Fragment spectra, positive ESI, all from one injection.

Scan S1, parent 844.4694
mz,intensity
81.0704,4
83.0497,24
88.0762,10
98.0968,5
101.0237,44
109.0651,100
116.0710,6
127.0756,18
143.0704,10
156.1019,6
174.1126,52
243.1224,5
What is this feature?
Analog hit: midecamycin | CCC(=O)OC1CC(=O)OC(C)CC=CC=CC(O)C(C)CC(CC=O)C(OC2OC(C)C(OC3CC(C)(O)C(OC(=O)CC)C(C)O3)C(N(C)C)C2O)C1OC | [M+H]+ | delta +30.0106 | +CH2O. That gives C42H69NO16 ([M+H]+). The formula is firmer than the structure. It comes off at 379 s.
Fragment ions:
  174.1126 C8H16NO3+
  156.1019 C8H14NO2+
  127.0756 C7H11O2+
  116.0710 C5H10NO2+
  109.0651 C7H9O+
  98.0968 C6H12N+
  88.0762 C4H10NO+
  83.0497 C5H7O+
  81.0704 C6H9+

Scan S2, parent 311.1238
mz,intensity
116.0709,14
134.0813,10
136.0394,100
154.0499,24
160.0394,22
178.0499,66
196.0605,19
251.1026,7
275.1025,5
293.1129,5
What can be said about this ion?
Likely formula C14H18N2O6 ([M+H]+, ion C14H19N2O6+). It comes off at 250 s.
Candidates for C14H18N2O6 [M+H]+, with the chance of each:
  COC(=O)C(NC(=O)c1cccc(NC(C)=O)c1O)C(C)O (in silico), p=0.14
  none of these, p=0.86
Fragment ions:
  293.1129 C14H17N2O5+ loss of H2O
  275.1025 C14H15N2O4+ loss of 2 H2O
  251.1026 C12H15N2O4+ loss of C2H4O2
  196.0605 C9H10NO4+
  178.0499 C9H8NO3+
  160.0394 C9H6NO2+
  154.0499 C7H8NO3+
  136.0394 C7H6NO2+
  134.0813 C5H12NO3+
  116.0709 C5H10NO2+

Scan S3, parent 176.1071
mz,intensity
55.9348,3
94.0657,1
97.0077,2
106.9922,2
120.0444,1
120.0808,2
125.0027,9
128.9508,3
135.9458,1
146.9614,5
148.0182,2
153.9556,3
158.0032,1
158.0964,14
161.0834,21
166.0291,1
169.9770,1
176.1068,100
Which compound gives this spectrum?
Likely formula C11H13NO ([M+H]+, ion C11H14NO+). It comes off at 391 s.
Fragment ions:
  176.1068 C11H14NO+ (precursor)
  161.0834 C10H11NO+•
  158.0964 C11H12N+ loss of H2O
  120.0808 C8H10N+ loss of C3H4O
  120.0444 C7H6NO+ loss of C4H8
  94.0657 C6H8N+ loss of C5H6O

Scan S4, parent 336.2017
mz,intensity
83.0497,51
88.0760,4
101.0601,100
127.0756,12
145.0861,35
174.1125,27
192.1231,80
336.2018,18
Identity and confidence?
Best ion formula, uncertain: C15H30NO7+. It comes off at 80 s.
Fragment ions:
  336.2018 C15H30NO7+ (precursor)
  192.1231 C8H18NO4+
  174.1125 C8H16NO3+
  145.0861 C7H13O3+
  127.0756 C7H11O2+
  101.0601 C5H9O2+
  88.0760 C4H10NO+
  83.0497 C5H7O+

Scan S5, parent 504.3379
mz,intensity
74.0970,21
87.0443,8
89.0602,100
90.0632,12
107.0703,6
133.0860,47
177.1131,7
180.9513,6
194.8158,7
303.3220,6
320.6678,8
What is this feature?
Composition C22H50NO11+; not identified further. It comes off at 202 s.
Fragment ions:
  177.1131 C8H17O4+
  133.0860 C6H13O3+
  107.0703 C4H11O3+
  89.0602 C4H9O2+
  87.0443 C4H7O2+

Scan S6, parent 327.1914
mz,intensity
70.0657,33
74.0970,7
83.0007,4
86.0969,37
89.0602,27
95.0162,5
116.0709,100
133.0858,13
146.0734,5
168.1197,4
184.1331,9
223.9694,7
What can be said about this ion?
Likely formula C16H26N2O5 ([M+H]+, ion C16H27N2O5+). Class: Carboxylic acids and derivatives. It comes off at 403 s.
Fragment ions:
  184.1331 C10H18NO2+
  133.0858 C6H13O3+
  116.0709 C5H10NO2+
  89.0602 C4H9O2+
  86.0969 C5H12N+
  74.0970 C4H12N+
  70.0657 C4H8N+

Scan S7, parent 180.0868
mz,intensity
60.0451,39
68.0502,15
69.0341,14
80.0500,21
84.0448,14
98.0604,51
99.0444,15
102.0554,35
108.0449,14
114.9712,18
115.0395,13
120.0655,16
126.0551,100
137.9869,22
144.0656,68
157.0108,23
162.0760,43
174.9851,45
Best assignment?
Likely formula C6H13NO5 ([M+H]+, ion C6H14NO5+). It comes off at 64 s.
Candidates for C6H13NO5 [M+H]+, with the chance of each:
  azepane-2,3,4,5,6-pentol, OC1CNC(O)C(O)C(O)C1O, p=0.06
  Nojirimycin, OCC1NC(O)C(O)C(O)C1O, p=0.04
  5-[(1S)-1,2-dihydroxyethyl]pyrrolidine-2,3,4-triol, OCC(O)C1NC(O)C(O)C1O, p=0.04
  none of these, p=0.86
Fragment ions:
  162.0760 C6H12NO4+ loss of H2O
  144.0656 C6H10NO3+ loss of 2 H2O
  126.0551 C6H8NO2+ loss of 3 H2O
  120.0655 C4H10NO3+ loss of C2H4O2
  115.0395 C5H7O3+ loss of CH7NO2
  108.0449 C6H6NO+ loss of H8O4
  102.0554 C4H8NO2+ loss of C2H6O3
  99.0444 C5H7O2+ loss of CH7NO3
  98.0604 C5H8NO+ loss of CH6O4
  84.0448 C4H6NO+ loss of C2H8O4
  80.0500 C5H6N+
  69.0341 C4H5O+
  68.0502 C4H6N+
  60.0451 C2H6NO+

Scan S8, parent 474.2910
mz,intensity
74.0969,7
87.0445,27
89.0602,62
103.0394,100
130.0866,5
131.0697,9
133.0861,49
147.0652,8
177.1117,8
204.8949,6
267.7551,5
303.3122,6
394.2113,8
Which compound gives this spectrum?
Likely formula C20H40O11 ([M+NH4]+, ion C20H44NO11+). It comes off at 193 s.
Candidates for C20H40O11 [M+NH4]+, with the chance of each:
  CCOC(=O)COCCOCCOCCOCCOCCOCCOCCOCCO (in silico), p=0.19
  none of these, p=0.81
Fragment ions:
  177.1117 C8H17O4+
  147.0652 C6H11O4+
  133.0861 C6H13O3+
  131.0697 C6H11O3+
  103.0394 C4H7O3+
  89.0602 C4H9O2+
  87.0445 C4H7O2+

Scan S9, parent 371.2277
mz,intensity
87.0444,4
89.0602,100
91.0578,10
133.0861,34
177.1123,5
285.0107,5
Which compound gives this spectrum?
[M+H]+ of C16H34O9: Octaethylene glycol, OCCOCCOCCOCCOCCOCCOCCOCCO. It comes off at 166 s.
Candidates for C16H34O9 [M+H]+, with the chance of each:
  Octaethylene glycol, OCCOCCOCCOCCOCCOCCOCCOCCO, p=0.90
  none of these, p=0.10
Fragment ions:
  177.1123 C8H17O4+ (piece *CCOCCOCCOCCO)
  133.0861 C6H13O3+ (piece *CCOCCOCCO)
  89.0602 C4H9O2+ (piece *CCOCCO)
  87.0444 C4H7O2+

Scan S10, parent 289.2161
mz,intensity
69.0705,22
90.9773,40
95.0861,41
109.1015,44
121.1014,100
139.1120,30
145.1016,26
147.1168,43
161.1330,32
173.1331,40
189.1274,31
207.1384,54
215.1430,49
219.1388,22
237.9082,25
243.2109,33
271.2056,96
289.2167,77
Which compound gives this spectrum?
Composition C19H29O2+; not identified further. It comes off at 494 s.
Fragment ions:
  289.2167 C19H29O2+ (precursor)
  271.2056 C19H27O+ loss of H2O
  243.2109 C18H27+ loss of CH2O2
  219.1388 C14H19O2+ loss of C5H10
  215.1430 C15H19O+ loss of C4H10O
  207.1384 C13H19O2+ loss of C6H10
  189.1274 C13H17O+
  173.1331 C13H17+
  161.1330 C12H17+
  147.1168 C11H15+
  145.1016 C11H13+
  139.1120 C9H15O+
  121.1014 C9H13+
  109.1015 C8H13+
  95.0861 C7H11+
  69.0705 C5H9+

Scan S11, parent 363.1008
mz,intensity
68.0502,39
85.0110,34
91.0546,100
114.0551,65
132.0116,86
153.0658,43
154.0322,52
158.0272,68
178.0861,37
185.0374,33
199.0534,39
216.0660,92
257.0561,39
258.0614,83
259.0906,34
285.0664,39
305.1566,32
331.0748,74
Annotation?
Likely formula C17H18N2O5S ([M+H]+, ion C17H19N2O5S+). It comes off at 179 s.
Candidates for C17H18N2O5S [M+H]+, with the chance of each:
  COC1(NC(=O)Cc2ccccc2)C(=O)N2C(C(=O)O)=C(C)CSC21, p=0.31
  COC1(NC(=O)Cc2ccccc2)C(=O)N2C1SC1(C)CC21C(=O)O, p=0.03
  none of these, p=0.66
Fragment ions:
  331.0748 C16H15N2O4S+ loss of CH4O
  285.0664 C12H15NO5S+•
  259.0906 C14H15N2OS+
  257.0561 C13H9N2O4+
  216.0660 C12H10NO3+
  199.0534 C8H11N2O2S+
  185.0374 C7H9N2O2S+
  178.0861 C10H12NO2+
  158.0272 C6H8NO2S+
  154.0322 C7H8NOS+
  153.0658 C7H9N2O2+
  132.0116 C4H6NO2S+
  114.0551 C5H8NO2+
  91.0546 C7H7+
  85.0110 C4H5S+
  68.0502 C4H6N+

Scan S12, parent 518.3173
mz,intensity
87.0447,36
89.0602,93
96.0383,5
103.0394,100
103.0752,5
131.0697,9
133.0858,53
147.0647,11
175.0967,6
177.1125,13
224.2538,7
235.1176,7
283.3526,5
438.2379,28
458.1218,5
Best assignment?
Likely formula C22H44O12 ([M+NH4]+, ion C22H48NO12+). It comes off at 208 s.
Candidates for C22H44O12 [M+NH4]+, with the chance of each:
  CCOC(=O)COCCOCCOCCOCCOCCOCCOCCOCCOCCO (in silico), p=0.20
  COC(=O)CCOCCOCCOCCOCCOCCOCCOCCOCCOCCO, p=0.03
  none of these, p=0.77
Fragment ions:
  235.1176 C10H19O6+
  177.1125 C8H17O4+
  175.0967 C8H15O4+
  147.0647 C6H11O4+
  133.0858 C6H13O3+
  131.0697 C6H11O3+
  103.0752 C5H11O2+
  103.0394 C4H7O3+
  89.0602 C4H9O2+
  87.0447 C4H7O2+

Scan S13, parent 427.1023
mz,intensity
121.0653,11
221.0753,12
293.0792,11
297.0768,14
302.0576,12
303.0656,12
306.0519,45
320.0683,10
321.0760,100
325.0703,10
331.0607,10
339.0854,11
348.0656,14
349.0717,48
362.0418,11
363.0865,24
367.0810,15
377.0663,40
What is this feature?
Likely formula C22H18O9 ([M+H]+, ion C22H19O9+). It comes off at 311 s.
Fragment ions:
  377.0663 C21H13O7+ loss of CH6O2
  367.0810 C20H15O7+ loss of C2H4O2
  363.0865 C21H15O6+ loss of CH2O2 + H2O
  349.0717 C20H13O6+ loss of C2H6O3
  331.0607 C20H11O5+ loss of C2H8O4
  325.0703 C18H13O6+
  321.0760 C19H13O5+
  320.0683 C19H12O5+•
  306.0519 C18H10O5+•
  303.0656 C19H11O4+
  302.0576 C19H10O4+•
  297.0768 C17H13O5+
  121.0653 C8H9O+

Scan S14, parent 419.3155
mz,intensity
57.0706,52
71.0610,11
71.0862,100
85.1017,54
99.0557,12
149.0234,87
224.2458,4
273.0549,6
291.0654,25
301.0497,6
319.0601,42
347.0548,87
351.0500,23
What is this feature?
Likely formula C26H42O4 ([M+H]+, ion C26H43O4+). It comes off at 324 s.
Candidates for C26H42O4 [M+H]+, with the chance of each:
  Diisononyl phthalate, CC(C)CCCCCCOC(=O)c1ccccc1C(=O)OCCCCCCC(C)C, p=0.30
  Bis(3,5,5-trimethylhexyl) phthalate, CC(CCOC(=O)c1ccccc1C(=O)OCCC(C)CC(C)(C)C)CC(C)(C)C, p=0.05
  Octyl decyl phthalate, CCCCCCCCCCOC(=O)c1ccccc1C(=O)OCCCCCCCC, p=0.05
  CC(C)CCCCCCCOC(=O)c1ccccc1C(=O)OCCCCCC(C)C, p=0.04
  Dinonyl phthalate, CCCCCCCCCOC(=O)c1ccccc1C(=O)OCCCCCCCCC, p=0.04
  none of these, p=0.52
Fragment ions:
  149.0234 C8H5O3+
  85.1017 C6H13+
  71.0862 C5H11+
  57.0706 C4H9+

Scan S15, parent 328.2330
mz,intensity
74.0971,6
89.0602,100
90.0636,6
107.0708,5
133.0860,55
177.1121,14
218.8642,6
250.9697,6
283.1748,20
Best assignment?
Likely formula C14H30O7 ([M+NH4]+, ion C14H34NO7+). It comes off at 134 s.
Candidates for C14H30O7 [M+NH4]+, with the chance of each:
  CCOCCOCCOCCOCCOCCOCCO, p=0.48
  CCC(O)COCCOCCOCCOCCOCCO, p=0.03
  none of these, p=0.49
Fragment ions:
  283.1748 C12H27O7+ loss of C2H7N
  177.1121 C8H17O4+
  133.0860 C6H13O3+
  107.0708 C4H11O3+
  89.0602 C4H9O2+

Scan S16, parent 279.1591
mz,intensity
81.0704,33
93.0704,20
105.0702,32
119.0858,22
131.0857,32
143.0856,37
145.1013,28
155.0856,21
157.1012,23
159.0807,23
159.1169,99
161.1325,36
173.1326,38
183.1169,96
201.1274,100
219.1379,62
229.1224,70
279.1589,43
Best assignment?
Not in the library, but it fragments like Burrodin (C=C1C(=O)OC2CC(C)C3C(O)CC(=O)C3(C)CC12) offset by +14.0157 = +CH2. Formula C16H22O4, [M+H]+. Reads as one more CH2 (methylated form or homolog). The formula is firmer than the structure. It comes off at 424 s.
Fragment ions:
  279.1589 C16H23O4+ (precursor)
  229.1224 C15H17O2+ loss of CH6O2
  219.1379 C14H19O2+ loss of C2H4O2
  201.1274 C14H17O+ loss of C2H6O3
  183.1169 C14H15+ loss of C2H8O4
  173.1326 C13H17+
  161.1325 C12H17+
  159.1169 C12H15+
  159.0807 C11H11O+
  157.1012 C12H13+
  145.1013 C11H13+
  143.0856 C11H11+
  131.0857 C10H11+
  119.0858 C9H11+
  105.0702 C8H9+
  93.0704 C7H9+
  81.0704 C6H9+

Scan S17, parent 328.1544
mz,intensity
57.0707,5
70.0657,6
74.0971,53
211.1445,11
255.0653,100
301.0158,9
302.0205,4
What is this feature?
Composition C19H22NO4+; not identified further. It comes off at 337 s.
Fragment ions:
  255.0653 C15H11O4+ loss of C4H11N
  57.0707 C4H9+

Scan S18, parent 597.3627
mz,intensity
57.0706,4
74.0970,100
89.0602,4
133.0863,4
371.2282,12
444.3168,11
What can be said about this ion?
Not annotated. It comes off at 191 s.

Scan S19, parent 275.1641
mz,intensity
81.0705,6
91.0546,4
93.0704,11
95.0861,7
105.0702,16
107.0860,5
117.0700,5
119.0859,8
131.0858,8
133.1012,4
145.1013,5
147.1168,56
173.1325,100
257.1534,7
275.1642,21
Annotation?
Composition C17H23O3+; not identified further. It comes off at 341 s.
Fragment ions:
  275.1642 C17H23O3+ (precursor)
  257.1534 C17H21O2+ loss of H2O
  173.1325 C13H17+
  147.1168 C11H15+
  145.1013 C11H13+
  133.1012 C10H13+
  131.0858 C10H11+
  119.0859 C9H11+
  117.0700 C9H9+
  107.0860 C8H11+
  105.0702 C8H9+
  95.0861 C7H11+
  93.0704 C7H9+
  91.0546 C7H7+
  81.0705 C6H9+

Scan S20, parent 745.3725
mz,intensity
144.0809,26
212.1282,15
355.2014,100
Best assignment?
Unknown. It comes off at 217 s.

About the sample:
MS platform: Q Exactive HF
Study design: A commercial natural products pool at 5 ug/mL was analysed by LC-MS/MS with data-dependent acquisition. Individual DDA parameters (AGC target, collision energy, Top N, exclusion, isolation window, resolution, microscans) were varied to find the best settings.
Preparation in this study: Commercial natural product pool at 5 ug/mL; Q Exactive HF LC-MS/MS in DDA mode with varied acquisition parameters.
Sample: material: commercial natural products pool; dose: 5 ug/mL; method: DDA, AGC target 5E5
Data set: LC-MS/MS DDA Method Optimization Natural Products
